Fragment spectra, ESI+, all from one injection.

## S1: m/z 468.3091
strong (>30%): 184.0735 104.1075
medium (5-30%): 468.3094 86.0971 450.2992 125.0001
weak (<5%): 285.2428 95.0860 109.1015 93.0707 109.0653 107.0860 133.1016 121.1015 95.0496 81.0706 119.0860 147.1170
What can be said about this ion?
Level 3: LPC 14:0 | C22H46NO7P | [M+H]+. Branching and the place of the chain on the backbone are not determined. Retention time: 583 s.
Fragment ions: 468.3094 = precursor; 450.2992 = C22H45NO6P+ (loss of H2O); 184.0735 = C5H15NO4P+; 125.0001 = C2H6O4P+; 104.1075 = C5H14NO+; 86.0971 = C5H12N+

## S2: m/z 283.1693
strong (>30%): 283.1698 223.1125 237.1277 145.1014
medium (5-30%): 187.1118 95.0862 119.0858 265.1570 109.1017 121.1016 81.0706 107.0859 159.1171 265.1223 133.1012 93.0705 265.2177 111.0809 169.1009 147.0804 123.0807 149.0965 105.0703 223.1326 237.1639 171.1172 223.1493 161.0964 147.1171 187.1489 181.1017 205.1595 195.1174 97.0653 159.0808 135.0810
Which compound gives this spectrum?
Ion formula C19H23O2+; adduct and structure open. Estimated probability 1.00. Retention time: 583 s.
Fragment ions: 283.1698 = precursor; 237.1639 = C18H21+ (loss of CH2O2); 237.1277 = C17H17O+ (loss of C2H6O); 223.1493 = C17H19+ (loss of C2H4O2); 223.1125 = C16H15O+ (loss of C3H8O); 195.1174 = C15H15+ (loss of C4H8O2); 187.1489 = C14H19+ (loss of C5H4O2); 187.1118 = C13H15O+ (loss of C6H8O); 181.1017 = C14H13+; 171.1172 = C13H15+; 169.1009 = C13H13+; 161.0964 = C11H13O+; 159.1171 = C12H15+; 159.0808 = C11H11O+; 149.0965 = C10H13O+; 147.1171 = C11H15+; 147.0804 = C10H11O+; 135.0810 = C9H11O+; 123.0807 = C8H11O+; 121.1016 = C9H13+; 119.0858 = C9H11+; 111.0809 = C7H11O+; 109.1017 = C8H13+; 107.0859 = C8H11+; 105.0703 = C8H9+; 97.0653 = C6H9O+; 95.0862 = C7H11+; 93.0705 = C7H9+; 81.0706 = C6H9+

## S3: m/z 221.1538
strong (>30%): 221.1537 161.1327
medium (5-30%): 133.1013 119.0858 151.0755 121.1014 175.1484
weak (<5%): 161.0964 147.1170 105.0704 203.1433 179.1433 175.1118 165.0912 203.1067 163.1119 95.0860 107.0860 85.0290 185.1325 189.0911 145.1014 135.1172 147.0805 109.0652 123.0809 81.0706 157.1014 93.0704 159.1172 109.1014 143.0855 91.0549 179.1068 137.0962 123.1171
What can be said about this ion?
Ion formula C14H21O2+; adduct and structure open. Estimated probability 1.00. Retention time: 577 s.
Fragment ions: 221.1537 = precursor; 203.1433 = C14H19O+ (loss of H2O); 185.1325 = C14H17+ (loss of 2 H2O); 179.1433 = C12H19O+ (loss of C2H2O); 179.1068 = C11H15O2+ (loss of C3H6); 175.1484 = C13H19+ (loss of CH2O2); 175.1118 = C12H15O+ (loss of C2H6O); 165.0912 = C10H13O2+ (loss of C4H8); 163.1119 = C11H15O+ (loss of C3H6O); 161.1327 = C12H17+ (loss of C2H4O2); 161.0964 = C11H13O+ (loss of C3H8O); 159.1172 = C12H15+ (loss of C2H6O2); 151.0755 = C9H11O2+ (loss of C5H10); 147.1170 = C11H15+ (loss of C3H6O2); 147.0805 = C10H11O+ (loss of C4H10O); 143.0855 = C11H11+ (loss of C3H10O2); 137.0962 = C9H13O+ (loss of C5H8O); 135.1172 = C10H15+ (loss of C4H6O2); 123.1171 = C9H15+ (loss of C5H6O2); 123.0809 = C8H11O+ (loss of C6H10O); 121.1014 = C9H13+; 119.0858 = C9H11+; 109.1014 = C8H13+; 109.0652 = C7H9O+; 107.0860 = C8H11+; 105.0704 = C8H9+; 95.0860 = C7H11+; 93.0704 = C7H9+; 91.0549 = C7H7+; 85.0290 = C4H5O2+; 81.0706 = C6H9+

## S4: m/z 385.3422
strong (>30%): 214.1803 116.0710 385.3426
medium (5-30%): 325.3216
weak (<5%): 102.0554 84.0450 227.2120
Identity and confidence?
C22H45N2O3+; most likely C22H44N2O3 as [M+H]+. No structure assigned. Likely class: Organonitrogen compounds. Estimated probability 0.99. Retention time: 572 s.
Fragment ions: 385.3426 = precursor; 325.3216 = C20H41N2O+ (loss of C2H4O2); 214.1803 = C12H24NO2+; 116.0710 = C5H10NO2+

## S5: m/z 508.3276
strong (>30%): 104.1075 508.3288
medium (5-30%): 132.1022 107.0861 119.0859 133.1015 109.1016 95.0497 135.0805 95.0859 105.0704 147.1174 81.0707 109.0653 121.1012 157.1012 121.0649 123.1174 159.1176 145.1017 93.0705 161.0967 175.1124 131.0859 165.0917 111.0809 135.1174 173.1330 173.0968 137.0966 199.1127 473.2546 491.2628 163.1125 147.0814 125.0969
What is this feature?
Ion formula C28H46NO7+; adduct and structure open. Estimated probability 0.91. Retention time: 574 s.
Fragment ions: 508.3288 = precursor; 199.1127 = C14H15O+; 175.1124 = C12H15O+; 173.1330 = C13H17+; 165.0917 = C10H13O2+; 163.1125 = C11H15O+; 161.0967 = C11H13O+; 159.1176 = C12H15+; 147.1174 = C11H15+; 147.0814 = C10H11O+; 137.0966 = C9H13O+; 135.1174 = C10H15+; 135.0805 = C9H11O+; 132.1022 = C6H14NO2+; 131.0859 = C10H11+; 125.0969 = C8H13O+; 123.1174 = C9H15+; 121.1012 = C9H13+; 121.0649 = C8H9O+; 119.0859 = C9H11+; 111.0809 = C7H11O+; 109.1016 = C8H13+; 109.0653 = C7H9O+; 107.0861 = C8H11+; 105.0704 = C8H9+; 104.1075 = C5H14NO+; 95.0859 = C7H11+; 95.0497 = C6H7O+; 93.0705 = C7H9+; 81.0707 = C6H9+

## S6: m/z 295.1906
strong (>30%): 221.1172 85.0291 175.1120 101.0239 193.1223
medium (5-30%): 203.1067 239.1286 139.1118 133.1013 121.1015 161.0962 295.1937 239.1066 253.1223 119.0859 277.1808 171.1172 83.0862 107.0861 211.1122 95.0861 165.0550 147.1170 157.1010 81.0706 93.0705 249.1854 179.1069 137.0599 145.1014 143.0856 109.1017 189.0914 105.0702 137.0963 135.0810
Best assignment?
C17H27O4+; most likely C17H26O4 as [M+H]+. No structure assigned. Estimated probability 0.83. Retention time: 576 s.
Fragment ions: 295.1937 = precursor; 277.1808 = C17H25O3+ (loss of H2O); 249.1854 = C16H25O2+ (loss of CH2O2); 239.1286 = C13H19O4+ (loss of C4H8); 221.1172 = C13H17O3+ (loss of C4H10O); 211.1122 = C15H15O+ (loss of C2H12O3); 193.1223 = C12H17O2+; 179.1069 = C11H15O2+; 175.1120 = C12H15O+; 165.0550 = C9H9O3+; 161.0962 = C11H13O+; 147.1170 = C11H15+; 143.0856 = C11H11+; 139.1118 = C9H15O+; 137.0963 = C9H13O+; 137.0599 = C8H9O2+; 135.0810 = C9H11O+; 121.1015 = C9H13+; 119.0859 = C9H11+; 109.1017 = C8H13+; 107.0861 = C8H11+; 105.0702 = C8H9+; 101.0239 = C4H5O3+; 95.0861 = C7H11+; 93.0705 = C7H9+; 85.0291 = C4H5O2+; 83.0862 = C6H11+; 81.0706 = C6H9+

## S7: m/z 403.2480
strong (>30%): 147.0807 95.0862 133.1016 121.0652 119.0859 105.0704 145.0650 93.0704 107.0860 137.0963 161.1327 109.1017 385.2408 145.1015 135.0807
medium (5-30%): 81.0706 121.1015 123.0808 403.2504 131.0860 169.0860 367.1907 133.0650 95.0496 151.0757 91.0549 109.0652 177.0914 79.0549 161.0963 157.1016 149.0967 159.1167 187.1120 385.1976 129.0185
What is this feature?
Ion formula C24H35O5+; adduct and structure open. Estimated probability 1.00. Retention time: 573 s.
Fragment ions: 403.2504 = precursor; 187.1120 = C13H15O+; 177.0914 = C11H13O2+; 169.0860 = C9H13O3+; 161.1327 = C12H17+; 161.0963 = C11H13O+; 159.1167 = C12H15+; 151.0757 = C9H11O2+; 149.0967 = C10H13O+; 147.0807 = C10H11O+; 145.0650 = C10H9O+; 137.0963 = C9H13O+; 135.0807 = C9H11O+; 133.0650 = C9H9O+; 131.0860 = C10H11+; 129.0185 = C5H5O4+; 123.0808 = C8H11O+; 121.1015 = C9H13+; 121.0652 = C8H9O+; 119.0859 = C9H11+; 109.1017 = C8H13+; 109.0652 = C7H9O+; 107.0860 = C8H11+; 105.0704 = C8H9+; 95.0862 = C7H11+; 95.0496 = C6H7O+; 93.0704 = C7H9+; 91.0549 = C7H7+; 81.0706 = C6H9+; 79.0549 = C6H7+

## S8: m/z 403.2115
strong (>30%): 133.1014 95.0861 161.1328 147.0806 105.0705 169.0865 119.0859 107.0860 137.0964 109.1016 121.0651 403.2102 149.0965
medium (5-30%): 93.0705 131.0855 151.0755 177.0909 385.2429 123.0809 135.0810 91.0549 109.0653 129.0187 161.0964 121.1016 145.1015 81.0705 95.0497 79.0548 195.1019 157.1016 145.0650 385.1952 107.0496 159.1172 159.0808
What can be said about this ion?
C23H31O6+; most likely C23H30O6 as [M+H]+. No structure assigned. Estimated probability 0.77. Retention time: 570 s.
Fragment ions: 403.2102 = precursor; 195.1019 = C11H15O3+; 177.0909 = C11H13O2+; 169.0865 = C9H13O3+; 161.1328 = C12H17+; 161.0964 = C11H13O+; 159.1172 = C12H15+; 159.0808 = C11H11O+; 151.0755 = C9H11O2+; 149.0965 = C10H13O+; 147.0806 = C10H11O+; 145.0650 = C10H9O+; 137.0964 = C9H13O+; 135.0810 = C9H11O+; 131.0855 = C10H11+; 129.0187 = C5H5O4+; 123.0809 = C8H11O+; 121.1016 = C9H13+; 121.0651 = C8H9O+; 119.0859 = C9H11+; 109.1016 = C8H13+; 109.0653 = C7H9O+; 107.0860 = C8H11+; 107.0496 = C7H7O+; 105.0705 = C8H9+; 95.0861 = C7H11+; 95.0497 = C6H7O+; 93.0705 = C7H9+; 91.0549 = C7H7+; 81.0705 = C6H9+; 79.0548 = C6H7+

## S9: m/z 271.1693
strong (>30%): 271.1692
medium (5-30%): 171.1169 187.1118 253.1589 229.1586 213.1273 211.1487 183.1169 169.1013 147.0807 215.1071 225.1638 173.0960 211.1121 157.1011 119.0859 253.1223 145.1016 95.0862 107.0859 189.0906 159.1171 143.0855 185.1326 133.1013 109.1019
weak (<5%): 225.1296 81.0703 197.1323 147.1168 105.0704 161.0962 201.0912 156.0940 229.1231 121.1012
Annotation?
Ion formula C18H23O2+; adduct and structure open. Estimated probability 1.00. Retention time: 579 s.
Fragment ions: 271.1692 = precursor; 253.1589 = C18H21O+ (loss of H2O); 229.1586 = C16H21O+ (loss of C2H2O); 229.1231 = C15H17O2+ (loss of C3H6); 225.1638 = C17H21+ (loss of CH2O2); 215.1071 = C14H15O2+ (loss of C4H8); 213.1273 = C15H17O+ (loss of C3H6O); 211.1487 = C16H19+ (loss of C2H4O2); 211.1121 = C15H15O+ (loss of C3H8O); 201.0912 = C13H13O2+ (loss of C5H10); 197.1323 = C15H17+ (loss of C3H6O2); 187.1118 = C13H15O+ (loss of C5H8O); 185.1326 = C14H17+ (loss of C4H6O2); 183.1169 = C14H15+ (loss of C4H8O2); 171.1169 = C13H15+; 169.1013 = C13H13+; 161.0962 = C11H13O+; 159.1171 = C12H15+; 156.0940 = C12H12+•; 147.1168 = C11H15+; 147.0807 = C10H11O+; 143.0855 = C11H11+; 121.1012 = C9H13+; 119.0859 = C9H11+; 109.1019 = C8H13+; 107.0859 = C8H11+; 105.0704 = C8H9+; 95.0862 = C7H11+; 81.0703 = C6H9+

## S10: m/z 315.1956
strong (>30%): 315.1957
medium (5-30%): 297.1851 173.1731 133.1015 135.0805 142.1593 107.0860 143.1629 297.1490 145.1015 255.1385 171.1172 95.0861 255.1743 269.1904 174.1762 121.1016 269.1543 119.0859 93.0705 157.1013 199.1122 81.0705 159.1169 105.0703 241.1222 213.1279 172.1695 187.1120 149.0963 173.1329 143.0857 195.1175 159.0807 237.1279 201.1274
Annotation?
Ion formula C20H27O3+; adduct and structure open. Estimated probability 1.00. Retention time: 575 s.
Fragment ions: 315.1957 = precursor; 297.1851 = C20H25O2+ (loss of H2O); 269.1904 = C19H25O+ (loss of CH2O2); 269.1543 = C18H21O2+ (loss of C2H6O); 255.1743 = C18H23O+ (loss of C2H4O2); 255.1385 = C17H19O2+ (loss of C3H8O); 241.1222 = C16H17O2+ (loss of C4H10O); 237.1279 = C17H17O+ (loss of C3H10O2); 213.1279 = C15H17O+; 201.1274 = C14H17O+; 199.1122 = C14H15O+; 195.1175 = C15H15+; 187.1120 = C13H15O+; 173.1329 = C13H17+; 171.1172 = C13H15+; 159.1169 = C12H15+; 159.0807 = C11H11O+; 149.0963 = C10H13O+; 143.0857 = C11H11+; 135.0805 = C9H11O+; 121.1016 = C9H13+; 119.0859 = C9H11+; 107.0860 = C8H11+; 105.0703 = C8H9+; 95.0861 = C7H11+; 93.0705 = C7H9+; 81.0705 = C6H9+
Structure candidates for C20H26O3 [M+H]+, most likely first: 4-Oxoretinoic acid, CC(C=CC1=C(C)C(=O)CCC1(C)C)=CC=CC(C)=CC(=O)O: 12%; not listed: 88%

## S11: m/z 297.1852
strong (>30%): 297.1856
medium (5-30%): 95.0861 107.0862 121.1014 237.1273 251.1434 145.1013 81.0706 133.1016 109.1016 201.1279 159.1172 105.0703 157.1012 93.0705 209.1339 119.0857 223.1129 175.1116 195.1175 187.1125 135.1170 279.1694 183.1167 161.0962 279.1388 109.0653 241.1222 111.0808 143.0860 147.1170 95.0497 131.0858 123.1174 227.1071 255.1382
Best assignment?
Ion formula C20H25O2+; adduct and structure open. Estimated probability 1.00. Retention time: 589 s.
Fragment ions: 297.1856 = precursor; 255.1382 = C17H19O2+ (loss of C3H6); 251.1434 = C18H19O+ (loss of C2H6O); 241.1222 = C16H17O2+ (loss of C4H8); 237.1273 = C17H17O+ (loss of C3H8O); 227.1071 = C15H15O2+ (loss of C5H10); 223.1129 = C16H15O+ (loss of C4H10O); 209.1339 = C16H17+ (loss of C4H8O2); 201.1279 = C14H17O+ (loss of C6H8O); 195.1175 = C15H15+; 187.1125 = C13H15O+; 183.1167 = C14H15+; 175.1116 = C12H15O+; 161.0962 = C11H13O+; 159.1172 = C12H15+; 147.1170 = C11H15+; 143.0860 = C11H11+; 135.1170 = C10H15+; 131.0858 = C10H11+; 123.1174 = C9H15+; 121.1014 = C9H13+; 119.0857 = C9H11+; 111.0808 = C7H11O+; 109.1016 = C8H13+; 109.0653 = C7H9O+; 107.0862 = C8H11+; 105.0703 = C8H9+; 95.0861 = C7H11+; 95.0497 = C6H7O+; 93.0705 = C7H9+; 81.0706 = C6H9+

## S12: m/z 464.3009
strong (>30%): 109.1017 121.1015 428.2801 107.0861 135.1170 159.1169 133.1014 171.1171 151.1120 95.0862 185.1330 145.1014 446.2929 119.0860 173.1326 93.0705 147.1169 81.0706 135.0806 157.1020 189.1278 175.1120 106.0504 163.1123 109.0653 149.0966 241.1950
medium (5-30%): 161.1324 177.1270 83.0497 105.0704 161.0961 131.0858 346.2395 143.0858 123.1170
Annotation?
Ion formula C26H42NO6+; adduct and structure open. Estimated probability 1.00. Retention time: 571 s.
Fragment ions: 446.2929 = C26H40NO5+ (loss of H2O); 428.2801 = C26H38NO4+ (loss of 2 H2O); 346.2395 = C21H32NO3+; 241.1950 = C18H25+; 189.1278 = C13H17O+; 185.1330 = C14H17+; 177.1270 = C12H17O+; 175.1120 = C12H15O+; 173.1326 = C13H17+; 171.1171 = C13H15+; 163.1123 = C11H15O+; 161.1324 = C12H17+; 161.0961 = C11H13O+; 159.1169 = C12H15+; 151.1120 = C10H15O+; 149.0966 = C10H13O+; 147.1169 = C11H15+; 143.0858 = C11H11+; 135.1170 = C10H15+; 135.0806 = C9H11O+; 131.0858 = C10H11+; 123.1170 = C9H15+; 121.1015 = C9H13+; 119.0860 = C9H11+; 109.1017 = C8H13+; 109.0653 = C7H9O+; 107.0861 = C8H11+; 106.0504 = C3H8NO3+; 105.0704 = C8H9+; 95.0862 = C7H11+; 93.0705 = C7H9+; 83.0497 = C5H7O+; 81.0706 = C6H9+

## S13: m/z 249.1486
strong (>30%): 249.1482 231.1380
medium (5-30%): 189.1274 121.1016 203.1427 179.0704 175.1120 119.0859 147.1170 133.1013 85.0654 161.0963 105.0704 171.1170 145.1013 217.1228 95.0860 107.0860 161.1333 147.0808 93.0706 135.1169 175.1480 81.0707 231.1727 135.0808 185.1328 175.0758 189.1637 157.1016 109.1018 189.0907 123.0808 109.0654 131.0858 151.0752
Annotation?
Ion formula C15H21O3+; adduct and structure open. Estimated probability 1.00. Retention time: 585 s.
Fragment ions: 249.1482 = precursor; 231.1380 = C15H19O2+ (loss of H2O); 217.1228 = C14H17O2+ (loss of CH4O); 203.1427 = C14H19O+ (loss of CH2O2); 189.1274 = C13H17O+ (loss of C2H4O2); 189.0907 = C12H13O2+ (loss of C3H8O); 185.1328 = C14H17+ (loss of CH2O2 + H2O); 179.0704 = C10H11O3+ (loss of C5H10); 175.1480 = C13H19+ (loss of C2H2O3); 175.1120 = C12H15O+ (loss of C3H6O2); 175.0758 = C11H11O2+ (loss of C4H10O); 171.1170 = C13H15+ (loss of C2H6O3); 161.1333 = C12H17+ (loss of C3H4O3); 161.0963 = C11H13O+ (loss of C4H8O2); 151.0752 = C9H11O2+ (loss of C6H10O); 147.1170 = C11H15+; 147.0808 = C10H11O+; 135.1169 = C10H15+; 135.0808 = C9H11O+; 131.0858 = C10H11+; 123.0808 = C8H11O+; 121.1016 = C9H13+; 119.0859 = C9H11+; 109.1018 = C8H13+; 109.0654 = C7H9O+; 107.0860 = C8H11+; 105.0704 = C8H9+; 95.0860 = C7H11+; 93.0706 = C7H9+; 85.0654 = C5H9O+; 81.0707 = C6H9+

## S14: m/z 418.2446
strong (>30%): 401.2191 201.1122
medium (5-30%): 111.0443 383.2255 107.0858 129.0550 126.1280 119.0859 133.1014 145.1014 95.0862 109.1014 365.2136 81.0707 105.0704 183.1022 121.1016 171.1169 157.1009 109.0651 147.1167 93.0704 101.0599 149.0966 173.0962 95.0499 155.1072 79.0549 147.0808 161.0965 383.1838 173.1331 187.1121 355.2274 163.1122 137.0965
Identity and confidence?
Ion formula C20H36NO8+; adduct and structure open. Estimated probability 0.98. Retention time: 586 s.
Fragment ions: 401.2191 = C20H33O8+ (loss of NH3); 201.1122 = C10H17O4+; 187.1121 = C13H15O+; 183.1022 = C10H15O3+; 173.1331 = C13H17+; 171.1169 = C13H15+; 163.1122 = C11H15O+; 161.0965 = C11H13O+; 155.1072 = C9H15O2+; 149.0966 = C10H13O+; 147.1167 = C11H15+; 147.0808 = C10H11O+; 137.0965 = C9H13O+; 129.0550 = C6H9O3+; 121.1016 = C9H13+; 119.0859 = C9H11+; 111.0443 = C6H7O2+; 109.1014 = C8H13+; 109.0651 = C7H9O+; 107.0858 = C8H11+; 105.0704 = C8H9+; 101.0599 = C5H9O2+; 95.0862 = C7H11+; 95.0499 = C6H7O+; 93.0704 = C7H9+; 81.0707 = C6H9+; 79.0549 = C6H7+

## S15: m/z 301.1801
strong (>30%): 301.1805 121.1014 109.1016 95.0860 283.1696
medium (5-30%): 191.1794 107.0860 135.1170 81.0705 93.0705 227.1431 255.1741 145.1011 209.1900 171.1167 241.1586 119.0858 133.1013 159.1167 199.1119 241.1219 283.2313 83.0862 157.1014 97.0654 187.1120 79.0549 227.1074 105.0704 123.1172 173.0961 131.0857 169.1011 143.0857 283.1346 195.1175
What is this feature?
Ion formula C19H25O3+; adduct and structure open. Estimated probability 1.00. Retention time: 580 s.
Fragment ions: 301.1805 = precursor; 283.1696 = C19H23O2+ (loss of H2O); 241.1586 = C17H21O+ (loss of C2H4O2); 227.1431 = C16H19O+ (loss of C3H6O2); 227.1074 = C15H15O2+ (loss of C4H10O); 199.1119 = C14H15O+; 195.1175 = C15H15+; 187.1120 = C13H15O+; 171.1167 = C13H15+; 169.1011 = C13H13+; 159.1167 = C12H15+; 143.0857 = C11H11+; 135.1170 = C10H15+; 131.0857 = C10H11+; 123.1172 = C9H15+; 121.1014 = C9H13+; 119.0858 = C9H11+; 109.1016 = C8H13+; 107.0860 = C8H11+; 105.0704 = C8H9+; 97.0654 = C6H9O+; 95.0860 = C7H11+; 93.0705 = C7H9+; 83.0862 = C6H11+; 81.0705 = C6H9+; 79.0549 = C6H7+

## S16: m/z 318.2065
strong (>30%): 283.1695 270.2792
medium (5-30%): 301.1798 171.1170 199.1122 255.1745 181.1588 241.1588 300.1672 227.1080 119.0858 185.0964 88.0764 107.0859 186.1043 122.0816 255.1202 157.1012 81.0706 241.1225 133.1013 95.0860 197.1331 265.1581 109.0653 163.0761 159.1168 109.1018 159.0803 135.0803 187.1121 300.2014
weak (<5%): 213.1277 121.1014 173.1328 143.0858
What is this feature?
C19H28NO3+; most likely C19H24O3 as [M+NH4]+. No structure assigned. Estimated probability 0.96. Retention time: 582 s.
Fragment ions: 301.1798 = C19H25O3+ (loss of NH3); 283.1695 = C19H23O2+ (loss of H2O + NH3); 255.1745 = C18H23O+ (loss of CH5NO2); 241.1588 = C17H21O+ (loss of C2H7NO2); 241.1225 = C16H17O2+ (loss of C3H11NO); 213.1277 = C15H17O+; 199.1122 = C14H15O+; 197.1331 = C15H17+; 187.1121 = C13H15O+; 185.0964 = C13H13O+; 181.1588 = C12H21O+; 173.1328 = C13H17+; 171.1170 = C13H15+; 163.0761 = C10H11O2+; 159.1168 = C12H15+; 159.0803 = C11H11O+; 143.0858 = C11H11+; 135.0803 = C9H11O+; 121.1014 = C9H13+; 119.0858 = C9H11+; 109.1018 = C8H13+; 109.0653 = C7H9O+; 107.0859 = C8H11+; 95.0860 = C7H11+; 81.0706 = C6H9+

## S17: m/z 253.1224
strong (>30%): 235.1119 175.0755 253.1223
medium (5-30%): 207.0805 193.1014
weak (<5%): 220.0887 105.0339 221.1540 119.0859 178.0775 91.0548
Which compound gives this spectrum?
C17H17O2+; most likely C17H16O2 as [M+H]+. No structure assigned. Estimated probability 0.99. Retention time: 587 s.
Fragment ions: 253.1223 = precursor; 235.1119 = C17H15O+ (loss of H2O); 207.0805 = C15H11O+ (loss of C2H6O); 193.1014 = C15H13+ (loss of C2H4O2); 175.0755 = C11H11O2+ (loss of C6H6); 105.0339 = C7H5O+

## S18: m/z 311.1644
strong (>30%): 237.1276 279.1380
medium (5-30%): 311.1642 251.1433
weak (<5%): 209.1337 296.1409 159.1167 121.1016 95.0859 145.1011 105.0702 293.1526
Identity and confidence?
Ion formula C20H23O3+; adduct and structure open. Estimated probability 1.00. Retention time: 579 s.
Fragment ions: 311.1642 = precursor; 279.1380 = C19H19O2+ (loss of CH4O); 251.1433 = C18H19O+ (loss of C2H4O2); 237.1276 = C17H17O+ (loss of C3H6O2)

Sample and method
Source given for the study: environmental samples
Mass spectrometer: Q Exactive
Preparation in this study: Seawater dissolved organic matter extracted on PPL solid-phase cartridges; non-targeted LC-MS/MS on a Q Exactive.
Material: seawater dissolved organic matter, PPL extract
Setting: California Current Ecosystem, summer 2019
Extract: PPL solid-phase extraction
Data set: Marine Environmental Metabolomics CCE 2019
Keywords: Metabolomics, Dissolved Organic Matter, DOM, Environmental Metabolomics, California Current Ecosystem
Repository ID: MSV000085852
